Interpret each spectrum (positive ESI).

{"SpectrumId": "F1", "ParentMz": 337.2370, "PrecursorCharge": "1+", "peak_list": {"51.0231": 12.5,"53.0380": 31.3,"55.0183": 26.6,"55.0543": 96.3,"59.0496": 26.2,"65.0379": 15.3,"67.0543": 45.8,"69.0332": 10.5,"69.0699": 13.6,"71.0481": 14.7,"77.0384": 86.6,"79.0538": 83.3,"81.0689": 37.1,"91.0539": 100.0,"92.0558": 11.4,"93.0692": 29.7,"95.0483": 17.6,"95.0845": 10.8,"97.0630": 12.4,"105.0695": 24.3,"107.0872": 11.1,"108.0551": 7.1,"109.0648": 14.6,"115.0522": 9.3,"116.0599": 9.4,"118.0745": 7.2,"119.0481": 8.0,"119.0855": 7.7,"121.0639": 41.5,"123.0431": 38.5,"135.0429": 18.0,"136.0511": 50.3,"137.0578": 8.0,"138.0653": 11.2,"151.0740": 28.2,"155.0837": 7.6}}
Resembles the [M+H]+ spectrum of Oxandrolone (CC12COC(=O)CC1CCC1C2CCC2(C)C1CCC2(C)O, m/z 307.2268); the precursor differs by +CH2O. 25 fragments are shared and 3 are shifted. So [M+H]+ of C20H32O4. Treat the relationship as a lead only. Retention 3.8 min.

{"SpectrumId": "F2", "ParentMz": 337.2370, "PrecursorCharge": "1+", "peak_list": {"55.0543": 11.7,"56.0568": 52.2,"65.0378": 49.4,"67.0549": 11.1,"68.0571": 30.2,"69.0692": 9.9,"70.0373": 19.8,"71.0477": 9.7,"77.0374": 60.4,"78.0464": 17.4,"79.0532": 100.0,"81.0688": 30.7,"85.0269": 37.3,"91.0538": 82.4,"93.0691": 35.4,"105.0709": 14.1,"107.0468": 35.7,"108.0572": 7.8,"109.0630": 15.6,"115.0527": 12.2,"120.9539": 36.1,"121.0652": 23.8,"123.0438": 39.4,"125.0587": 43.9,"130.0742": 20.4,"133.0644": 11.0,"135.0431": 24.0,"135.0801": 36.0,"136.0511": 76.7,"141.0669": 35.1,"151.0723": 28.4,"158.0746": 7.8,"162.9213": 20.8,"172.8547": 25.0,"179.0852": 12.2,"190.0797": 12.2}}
Composition C20H33O4+; not identified further. Retention 3.8 min.

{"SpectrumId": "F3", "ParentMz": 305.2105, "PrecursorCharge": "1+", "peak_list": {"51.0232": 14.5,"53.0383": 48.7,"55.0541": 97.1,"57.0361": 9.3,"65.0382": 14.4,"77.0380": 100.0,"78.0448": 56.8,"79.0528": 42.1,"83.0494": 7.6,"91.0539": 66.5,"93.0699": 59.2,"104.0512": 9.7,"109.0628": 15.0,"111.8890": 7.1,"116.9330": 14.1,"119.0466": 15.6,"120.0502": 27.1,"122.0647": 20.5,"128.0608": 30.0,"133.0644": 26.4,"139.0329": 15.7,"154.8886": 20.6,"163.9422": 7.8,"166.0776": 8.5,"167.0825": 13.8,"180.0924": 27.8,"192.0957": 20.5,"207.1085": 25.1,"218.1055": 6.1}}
Composition C19H29O3+; not identified further. Retention 3.8 min.

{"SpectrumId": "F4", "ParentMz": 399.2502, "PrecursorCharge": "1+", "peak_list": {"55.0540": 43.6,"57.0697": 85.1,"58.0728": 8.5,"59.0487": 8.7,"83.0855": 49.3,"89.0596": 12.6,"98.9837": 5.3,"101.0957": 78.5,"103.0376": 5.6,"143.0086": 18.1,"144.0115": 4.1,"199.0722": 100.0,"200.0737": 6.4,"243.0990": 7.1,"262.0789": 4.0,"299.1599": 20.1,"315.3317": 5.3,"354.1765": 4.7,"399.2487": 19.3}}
C18H39O7P, seen as [M+H]+. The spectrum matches Tri(butoxyethyl)phosphate, CCCCOCCOP(=O)(OCCOCCCC)OCCOCCCC (MSI level 2). Retention 3.5 min.

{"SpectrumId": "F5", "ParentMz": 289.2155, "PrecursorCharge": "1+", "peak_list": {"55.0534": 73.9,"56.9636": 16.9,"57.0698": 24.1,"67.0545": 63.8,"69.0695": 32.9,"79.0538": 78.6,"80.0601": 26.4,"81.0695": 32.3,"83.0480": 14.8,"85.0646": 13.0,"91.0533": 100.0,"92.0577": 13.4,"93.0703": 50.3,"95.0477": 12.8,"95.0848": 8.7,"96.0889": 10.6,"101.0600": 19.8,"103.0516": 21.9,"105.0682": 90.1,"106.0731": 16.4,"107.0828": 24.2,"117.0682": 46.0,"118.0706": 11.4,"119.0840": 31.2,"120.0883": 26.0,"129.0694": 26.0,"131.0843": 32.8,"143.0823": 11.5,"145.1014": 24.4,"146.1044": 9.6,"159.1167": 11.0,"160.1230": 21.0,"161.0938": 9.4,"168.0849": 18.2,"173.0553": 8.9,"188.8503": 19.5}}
Peaks explained: 91.0533 C7H7+, 79.0538 C6H7+, 55.0534 C4H7+. Composition C19H29O2+; not identified further. Retention 3.9 min.

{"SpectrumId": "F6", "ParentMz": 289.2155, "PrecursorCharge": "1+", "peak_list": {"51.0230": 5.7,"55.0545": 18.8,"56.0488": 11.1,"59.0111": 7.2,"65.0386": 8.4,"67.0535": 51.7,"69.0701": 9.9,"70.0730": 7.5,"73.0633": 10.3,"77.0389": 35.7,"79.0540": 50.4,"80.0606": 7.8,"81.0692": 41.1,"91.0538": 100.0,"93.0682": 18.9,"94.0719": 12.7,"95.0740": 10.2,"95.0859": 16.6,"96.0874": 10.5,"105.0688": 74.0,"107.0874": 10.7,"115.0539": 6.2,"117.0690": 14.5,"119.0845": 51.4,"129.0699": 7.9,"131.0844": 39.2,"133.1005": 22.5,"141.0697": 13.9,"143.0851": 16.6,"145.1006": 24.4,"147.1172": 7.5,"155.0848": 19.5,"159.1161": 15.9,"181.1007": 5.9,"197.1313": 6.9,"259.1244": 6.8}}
Composition C19H29O2+; not identified further. Retention 3.9 min.

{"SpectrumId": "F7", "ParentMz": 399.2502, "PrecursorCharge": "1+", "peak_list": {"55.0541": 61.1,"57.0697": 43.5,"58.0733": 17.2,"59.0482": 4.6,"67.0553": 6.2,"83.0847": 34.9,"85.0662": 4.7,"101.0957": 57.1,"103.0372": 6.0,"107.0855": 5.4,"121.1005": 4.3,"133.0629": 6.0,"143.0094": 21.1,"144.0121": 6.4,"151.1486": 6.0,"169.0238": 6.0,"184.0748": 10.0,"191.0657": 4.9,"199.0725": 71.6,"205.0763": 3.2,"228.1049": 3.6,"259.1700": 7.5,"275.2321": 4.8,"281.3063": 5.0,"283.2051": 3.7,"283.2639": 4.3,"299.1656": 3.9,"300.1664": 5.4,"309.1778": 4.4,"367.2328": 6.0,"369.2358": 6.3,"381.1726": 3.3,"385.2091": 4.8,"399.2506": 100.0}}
Fragment formulas: 199.0725 C6H16O5P+, 101.0957 C6H13O+, 57.0697 C4H9+, 55.0541 C4H7+. Tentative: Tri(butoxyethyl)phosphate (C18H39O7P, [M+H]+), CCCCOCCOP(=O)(OCCOCCCC)OCCOCCCC, or a close isomer. Retention 3.5 min.

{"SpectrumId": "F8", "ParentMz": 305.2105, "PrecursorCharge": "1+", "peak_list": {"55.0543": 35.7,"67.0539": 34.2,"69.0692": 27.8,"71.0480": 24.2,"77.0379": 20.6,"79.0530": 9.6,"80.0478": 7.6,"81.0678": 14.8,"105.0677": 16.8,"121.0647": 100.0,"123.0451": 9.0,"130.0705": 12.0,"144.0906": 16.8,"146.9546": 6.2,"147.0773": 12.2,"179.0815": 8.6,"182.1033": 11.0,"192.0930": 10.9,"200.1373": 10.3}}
Composition C19H29O3+; not identified further. Retention 3.8 min.

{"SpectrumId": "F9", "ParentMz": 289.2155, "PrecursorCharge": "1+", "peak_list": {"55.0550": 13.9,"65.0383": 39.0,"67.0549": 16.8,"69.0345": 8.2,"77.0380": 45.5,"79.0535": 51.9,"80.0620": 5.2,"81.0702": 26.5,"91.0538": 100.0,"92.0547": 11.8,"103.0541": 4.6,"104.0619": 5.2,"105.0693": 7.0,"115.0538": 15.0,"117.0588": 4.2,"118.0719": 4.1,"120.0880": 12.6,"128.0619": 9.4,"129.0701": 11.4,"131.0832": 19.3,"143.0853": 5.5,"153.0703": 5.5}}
Composition C19H29O2+; not identified further. Retention 3.9 min.

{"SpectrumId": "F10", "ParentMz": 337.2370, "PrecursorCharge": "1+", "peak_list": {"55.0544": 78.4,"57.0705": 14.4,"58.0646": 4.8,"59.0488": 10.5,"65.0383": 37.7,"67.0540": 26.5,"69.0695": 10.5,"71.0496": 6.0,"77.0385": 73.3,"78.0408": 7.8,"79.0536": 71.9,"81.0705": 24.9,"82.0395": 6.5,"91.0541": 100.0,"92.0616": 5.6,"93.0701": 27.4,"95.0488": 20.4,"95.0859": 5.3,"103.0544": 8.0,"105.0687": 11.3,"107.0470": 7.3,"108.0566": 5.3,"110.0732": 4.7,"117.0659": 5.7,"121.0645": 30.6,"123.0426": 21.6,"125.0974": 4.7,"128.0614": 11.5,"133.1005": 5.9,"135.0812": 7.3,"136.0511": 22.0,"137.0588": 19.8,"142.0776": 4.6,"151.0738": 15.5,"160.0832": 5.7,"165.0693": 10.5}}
Fragments: 91.0541 C7H7+, 55.0544 C4H7+. C20H33O4+; most likely C20H32O4 as [M+H]+. No structure assigned. Retention 3.7 min.

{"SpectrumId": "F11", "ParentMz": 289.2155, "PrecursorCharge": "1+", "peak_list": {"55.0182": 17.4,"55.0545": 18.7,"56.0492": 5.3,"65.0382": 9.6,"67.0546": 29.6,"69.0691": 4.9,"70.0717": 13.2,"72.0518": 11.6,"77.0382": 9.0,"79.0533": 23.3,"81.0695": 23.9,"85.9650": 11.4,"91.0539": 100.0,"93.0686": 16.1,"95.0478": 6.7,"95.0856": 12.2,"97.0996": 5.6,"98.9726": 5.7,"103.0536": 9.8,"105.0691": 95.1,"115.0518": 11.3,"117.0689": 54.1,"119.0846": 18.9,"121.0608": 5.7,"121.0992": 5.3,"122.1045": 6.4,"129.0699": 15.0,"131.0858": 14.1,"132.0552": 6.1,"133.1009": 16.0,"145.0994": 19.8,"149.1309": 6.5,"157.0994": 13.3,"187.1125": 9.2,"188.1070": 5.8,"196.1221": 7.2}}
Composition C19H29O2+; not identified further. Retention 3.9 min.

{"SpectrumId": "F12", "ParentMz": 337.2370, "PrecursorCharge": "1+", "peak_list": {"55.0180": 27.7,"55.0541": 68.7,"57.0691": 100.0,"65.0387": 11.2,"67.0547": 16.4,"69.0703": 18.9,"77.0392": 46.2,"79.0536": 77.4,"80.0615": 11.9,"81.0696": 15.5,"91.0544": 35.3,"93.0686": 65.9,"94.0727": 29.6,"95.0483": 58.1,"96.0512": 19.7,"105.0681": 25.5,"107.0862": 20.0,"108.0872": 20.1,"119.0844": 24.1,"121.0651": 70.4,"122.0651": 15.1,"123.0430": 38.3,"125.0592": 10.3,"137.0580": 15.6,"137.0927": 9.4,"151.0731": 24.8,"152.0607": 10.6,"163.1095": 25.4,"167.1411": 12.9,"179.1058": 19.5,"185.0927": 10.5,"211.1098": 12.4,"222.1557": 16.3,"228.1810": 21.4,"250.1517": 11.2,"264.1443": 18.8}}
Fragment formulas: 121.0651 C8H9O+, 95.0483 C6H7O+, 93.0686 C7H9+, 79.0536 C6H7+, 57.0691 C4H9+, 55.0541 C4H7+. Composition C20H33O4+; not identified further. Retention 3.7 min.

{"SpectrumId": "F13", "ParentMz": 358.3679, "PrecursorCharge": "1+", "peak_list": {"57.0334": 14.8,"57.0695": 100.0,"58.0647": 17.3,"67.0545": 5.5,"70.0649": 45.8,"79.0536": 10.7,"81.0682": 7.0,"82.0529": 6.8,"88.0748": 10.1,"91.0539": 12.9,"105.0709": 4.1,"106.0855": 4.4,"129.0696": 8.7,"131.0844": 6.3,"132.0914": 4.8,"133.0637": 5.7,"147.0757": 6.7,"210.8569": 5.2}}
Assigned ions: 79.0536 C6H7+, 67.0545 C5H7+, 57.0695 C4H9+, 57.0334 C3H5O+. Composition C22H48NO2+; not identified further. Retention 3.8 min.

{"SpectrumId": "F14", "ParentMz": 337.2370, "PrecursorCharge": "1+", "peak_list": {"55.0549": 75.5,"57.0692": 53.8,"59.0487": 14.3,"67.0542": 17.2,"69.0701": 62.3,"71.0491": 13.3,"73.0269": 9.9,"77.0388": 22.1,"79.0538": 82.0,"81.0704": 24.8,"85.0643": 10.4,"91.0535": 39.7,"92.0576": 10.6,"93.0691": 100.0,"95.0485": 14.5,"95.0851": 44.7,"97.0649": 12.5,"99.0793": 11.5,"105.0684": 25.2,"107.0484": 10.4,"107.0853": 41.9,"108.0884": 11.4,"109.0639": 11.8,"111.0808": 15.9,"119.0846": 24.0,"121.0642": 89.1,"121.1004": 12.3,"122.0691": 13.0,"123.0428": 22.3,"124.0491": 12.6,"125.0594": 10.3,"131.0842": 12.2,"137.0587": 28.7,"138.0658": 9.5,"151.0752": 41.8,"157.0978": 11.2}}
C20H33O4+; most likely C20H32O4 as [M+H]+. No structure assigned. Retention 3.7 min.

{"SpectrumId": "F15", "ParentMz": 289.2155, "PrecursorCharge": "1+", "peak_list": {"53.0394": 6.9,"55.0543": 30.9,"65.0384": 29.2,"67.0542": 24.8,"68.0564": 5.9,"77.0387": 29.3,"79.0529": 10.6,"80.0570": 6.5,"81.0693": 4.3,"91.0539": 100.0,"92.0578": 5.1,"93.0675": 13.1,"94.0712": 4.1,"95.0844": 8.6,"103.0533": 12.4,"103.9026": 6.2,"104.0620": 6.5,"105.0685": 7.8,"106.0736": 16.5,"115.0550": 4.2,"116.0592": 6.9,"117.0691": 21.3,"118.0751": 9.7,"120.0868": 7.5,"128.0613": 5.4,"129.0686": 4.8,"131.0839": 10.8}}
Composition C19H29O2+; not identified further. Retention 3.9 min.

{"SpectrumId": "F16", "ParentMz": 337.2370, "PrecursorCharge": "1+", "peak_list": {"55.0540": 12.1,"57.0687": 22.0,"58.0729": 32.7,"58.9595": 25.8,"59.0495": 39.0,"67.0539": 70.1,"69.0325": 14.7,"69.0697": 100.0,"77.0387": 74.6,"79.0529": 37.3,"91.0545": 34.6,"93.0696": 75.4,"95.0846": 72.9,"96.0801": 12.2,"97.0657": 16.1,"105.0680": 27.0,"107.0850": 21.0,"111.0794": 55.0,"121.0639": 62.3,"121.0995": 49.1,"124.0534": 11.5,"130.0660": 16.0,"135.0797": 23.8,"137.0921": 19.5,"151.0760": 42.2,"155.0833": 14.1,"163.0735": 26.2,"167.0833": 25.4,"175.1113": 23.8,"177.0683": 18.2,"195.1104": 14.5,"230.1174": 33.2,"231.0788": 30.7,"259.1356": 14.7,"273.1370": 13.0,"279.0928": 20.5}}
Fragment formulas: 121.0639 C8H9O+, 95.0846 C7H11+, 93.0696 C7H9+, 77.0387 C6H5+, 69.0697 C5H9+, 67.0539 C5H7+. Composition C20H33O4+; not identified further. Retention 3.8 min.

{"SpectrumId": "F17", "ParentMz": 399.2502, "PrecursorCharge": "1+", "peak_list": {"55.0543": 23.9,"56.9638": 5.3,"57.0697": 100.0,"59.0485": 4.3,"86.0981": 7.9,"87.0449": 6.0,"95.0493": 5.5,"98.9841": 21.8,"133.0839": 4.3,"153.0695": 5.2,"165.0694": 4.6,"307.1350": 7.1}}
Fragment formulas: 57.0697 C4H9+, 55.0543 C4H7+. Tentative: Tri(butoxyethyl)phosphate (C18H39O7P, [M+H]+), CCCCOCCOP(=O)(OCCOCCCC)OCCOCCCC, or a close isomer. Retention 3.5 min.

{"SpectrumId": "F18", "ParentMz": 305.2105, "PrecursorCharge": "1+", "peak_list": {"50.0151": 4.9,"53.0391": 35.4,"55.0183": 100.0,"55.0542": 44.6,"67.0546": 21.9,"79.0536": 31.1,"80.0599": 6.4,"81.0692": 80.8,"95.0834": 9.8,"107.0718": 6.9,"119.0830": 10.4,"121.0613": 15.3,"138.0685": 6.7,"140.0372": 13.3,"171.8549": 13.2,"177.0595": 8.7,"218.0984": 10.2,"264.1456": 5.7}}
Fragments: 81.0692 C6H9+, 55.0183 C3H3O+. Composition C19H29O3+; not identified further. Retention 3.5 min.

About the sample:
Sample origin: Tunicata
MS platform: 6545 Q-TOF LC/MS
Preparation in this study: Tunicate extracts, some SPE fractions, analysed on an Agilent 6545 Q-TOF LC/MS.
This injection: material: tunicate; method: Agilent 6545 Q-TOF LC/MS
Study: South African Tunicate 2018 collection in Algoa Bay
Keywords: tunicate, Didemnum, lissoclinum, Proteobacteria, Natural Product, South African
